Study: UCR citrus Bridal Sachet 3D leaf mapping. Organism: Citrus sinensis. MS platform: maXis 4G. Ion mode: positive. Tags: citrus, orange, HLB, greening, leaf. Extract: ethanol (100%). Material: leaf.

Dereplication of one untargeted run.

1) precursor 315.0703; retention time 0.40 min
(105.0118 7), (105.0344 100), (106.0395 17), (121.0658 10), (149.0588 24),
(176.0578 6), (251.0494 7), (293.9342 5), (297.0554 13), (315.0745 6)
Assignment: The ion is C13H15O9+. Another ion of the same compound would help confirm this. (p = 0.90).
Assigned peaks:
- 149.0588: C9H9O2+
- 121.0658: C8H9O+
- 105.0344: C7H5O+

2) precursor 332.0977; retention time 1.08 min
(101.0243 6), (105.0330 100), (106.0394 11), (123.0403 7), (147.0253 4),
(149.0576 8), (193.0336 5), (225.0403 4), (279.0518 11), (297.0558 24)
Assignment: Likely formula C13H14O9 ([M+NH4]+, ion C13H18NO9+). (p = 0.94).
Ranked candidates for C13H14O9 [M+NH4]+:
- 2-benzoyloxy-3,4,5-trihydroxyhexanedioic acid, O=C(OC(C(=O)O)C(O)C(O)C(O)C(=O)O)c1ccccc1 30%
- none of these 70%
Assigned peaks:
- 225.0403: C10H9O6+
- 193.0336: C6H9O7+
- 105.0330: C7H5O+
- 101.0243: C4H5O3+

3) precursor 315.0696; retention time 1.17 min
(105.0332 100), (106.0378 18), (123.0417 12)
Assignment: The ion is C13H15O9+. Another ion of the same compound would help confirm this. (p = 0.93).
Assigned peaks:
- 105.0332: C7H5O+
